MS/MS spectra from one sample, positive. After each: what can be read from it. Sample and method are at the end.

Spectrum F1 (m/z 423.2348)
MAIN PEAKS (above 25% of base peak): m/z 295.151 [C14H24NaO5+ (loss of C7H12O2)] / 297.130 [C13H22NaO6+ (loss of C8H14O)] / 423.235 [precursor]
OTHER PEAKS (below 25%): m/z 55.034 / 127.906 / 165.969 / 348.307 / 405.226
Interpretation: Composition C21H36NaO7+; not identified further. It comes off at 4.8 min.

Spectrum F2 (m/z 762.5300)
MAIN PEAKS (above 25% of base peak): m/z 184.073 [C5H15NO4P+]
OTHER PEAKS (below 25%): m/z 86.097 [C5H12N+] / 125.000 [C2H6O4P+] / 185.076
Interpretation: Ion C40H77NO10P+, likely [M+H]+ of C40H76NO10P; structure open. Likely class: Glycerophospholipids. It comes off at 7.7 min.

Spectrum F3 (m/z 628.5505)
MAIN PEAKS (above 25% of base peak): m/z 262.252 [C18H32N+] / 264.268 [C18H34N+] / 355.284 [C21H39O4+]
OTHER PEAKS (below 25%): m/z 57.070 [C4H9+] / 67.055 [C5H7+] / 71.049 [C4H7O+] / 71.086 [C5H11+] / 81.070 [C6H9+] / 85.101 [C6H13+] / 95.086 [C7H11+] / 97.101 [C7H13+] / 109.101 [C8H13+] / 252.269 [C17H34N+] / 265.271 / 282.279 [C18H36NO+] / 356.290 / 383.315 [C23H43O4+] / 523.474
Interpretation: Composition C37H74NO6+; not identified further. Likely class: Glycerolipids. It comes off at 9.6 min.

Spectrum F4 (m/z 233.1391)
MAIN PEAKS (above 25% of base peak): m/z 109.076 [C6H9N2+ (loss of C6H8N2O)] / 124.087 [C6H10N3+ (loss of C6H7NO)] / 148.086 / 174.103 [C10H12N3+ (loss of C2H5NO)] / 191.130 [C10H15N4+ (loss of C2H2O)] / 192.113 [C10H14N3O+ (loss of C2H3N)] / 233.140 [precursor]
OTHER PEAKS (below 25%): m/z 59.061 [C2H7N2+ (loss of C10H10N2O)] / 136.087 [C7H10N3+ (loss of C5H7NO)] / 149.082 [C7H9N4+ (loss of C5H8O)] / 150.103 [C8H12N3+ (loss of C4H5NO)] / 151.097 [C7H11N4+ (loss of C5H6O)] / 173.107 [C11H13N2+ (loss of CH4N2O)] / 174.066 [C9H8N3O+ (loss of C3H9N)] / 174.128 / 175.086 [C10H11N2O+ (loss of C2H6N2)] / 190.135 [C11H16N3+ (loss of HNCO)] / 216.112
Interpretation: Best ion formula, uncertain: C12H17N4O+. It comes off at 11.8 min.

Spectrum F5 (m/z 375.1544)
MAIN PEAKS (above 25% of base peak): m/z 287.138 [C16H19N2O3+ (loss of C3H4O3)] / 347.160 [C18H23N2O5+ (loss of CO)] / 375.155 [precursor]
OTHER PEAKS (below 25%): m/z 164.070 / 166.087 [C9H12NO2+] / 213.102 [C13H13N2O+ (loss of C6H10O5)] / 241.097 / 255.113 / 259.107 [C14H15N2O3+ (loss of C5H8O3)] / 271.108 [C15H15N2O3+ (loss of C4H8O3)] / 272.116 [C15H16N2O3+•] / 273.122 / 300.110 / 315.133 [C17H19N2O4+ (loss of C2H4O2)] / 329.149 [C18H21N2O4+ (loss of CH2O2)] / 332.136 [C17H20N2O5+•] / 348.163 / 357.204
Interpretation: Ion C19H23N2O6+, likely [M+H]+ of C19H22N2O6; structure open. It comes off at 4.6 min.
Ranked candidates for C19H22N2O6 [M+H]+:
Cc1c(C=O)[nH]c(Cc2[nH]c(C=O)c(C)c2CCC(=O)O)c1CCC(=O)O 0.27
COC(=O)CCc1c(C=O)[nH]c(C=C2NC(=O)C(CCC(=O)O)=C2C)c1C (in silico) 0.04
COC(=O)CCc1c(C=C2NC(=O)C(C)=C2CCC(=O)O)[nH]c(C=O)c1C (in silico) 0.03
other 0.66

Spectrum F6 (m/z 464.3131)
MAIN PEAKS (above 25% of base peak): m/z 292.299 [C20H38N+ (loss of C3H9O6P)] / 310.309 [C20H40NO+ (loss of C3H7O5P)] / 464.314 [precursor]
OTHER PEAKS (below 25%): m/z 59.066 / 64.054 / 69.070 [C5H9+] / 81.070 / 84.081 [C5H10N+] / 86.097 [C5H12N+] / 95.086 [C7H11+] / 166.928 / 184.073 [C5H15NO4P+] / 293.303 / 311.315 / 390.278 [C20H41NO4P+ (loss of C3H6O2)] / 403.107 / 446.304 [C23H45NO5P+ (loss of H2O)] / 452.533
Interpretation: Lipid LPE O-18:2 (C23H46NO6P, [M+H]+); chains and positions are not fixed. It comes off at 6.5 min.

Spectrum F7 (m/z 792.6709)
MAIN PEAKS (above 25% of base peak): m/z 67.055 [C5H7+] / 69.070 [C5H9+] / 81.070 [C6H9+] / 83.086 [C6H11+] / 95.086 [C7H11+] / 109.101 [C8H13+] / 493.388 [C30H53O5+]
OTHER PEAKS (below 25%): m/z 93.070 [C7H9+] / 97.101 [C7H13+] / 107.086 [C8H11+] / 121.101 [C9H13+] / 123.116 [C9H15+] / 135.117 [C10H15+] / 155.107 [C9H15O2+] / 173.117 [C9H17O3+] / 265.252 [C18H33O+] / 494.388 / 603.535 [C39H71O4+ (loss of C9H19NO3)]
Interpretation: Best ion formula, uncertain: C48H90NO7+. It comes off at 10.2 min.

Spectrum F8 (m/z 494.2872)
MAIN PEAKS (above 25% of base peak): m/z 169.123 [C10H17O2+] / 279.232 [C18H31O2+] / 353.268 [C21H37O4+ (loss of C2H8NO4P)] / 433.235 [C21H38O7P+ (loss of C2H7NO)]
OTHER PEAKS (below 25%): m/z 57.070 [C4H9+] / 67.055 [C5H7+] / 69.070 [C5H9+] / 81.070 [C6H9+] / 89.993 / 95.086 [C7H11+] / 100.065 / 109.101 [C8H13+] / 121.101 [C9H13+] / 127.112 [C8H15O+] / 135.117 [C10H15+] / 153.126 [C10H17O+] / 184.074 [C5H15NO4P+] / 251.237 [C17H31O+]
Interpretation: Composition C23H45NO8P+; not identified further. Likely class: Glycerophospholipids. It comes off at 5.3 min.

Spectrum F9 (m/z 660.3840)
MAIN PEAKS (above 25% of base peak): m/z 86.097 [C5H12N+] / 146.982 [C2H5NaO4P+] / 184.073 / 477.318 [C26H46NaO6+ (loss of C5H14NO4P)] / 601.310 [C28H51NaO10P+ (loss of C3H9N)]
OTHER PEAKS (below 25%): m/z 71.073 / 71.086 / 87.044 [C4H7O2+] / 91.054 / 91.891 / 95.086 / 115.039 [C5H7O3+] / 185.076 / 254.794 / 311.774 / 317.039 / 478.322 / 660.385 [precursor]
Interpretation: Best ion formula, uncertain: C31H60NNaO10P+. It comes off at 7.0 min.

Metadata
Species: Mus musculus
Acquired on: Q Exactive
Preparation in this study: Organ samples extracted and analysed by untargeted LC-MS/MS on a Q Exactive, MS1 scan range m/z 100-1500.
This injection: sex: female; material: heart
Project: ABX 3D Mouse Plates 22-28
Keywords: 3DMouse
MassIVE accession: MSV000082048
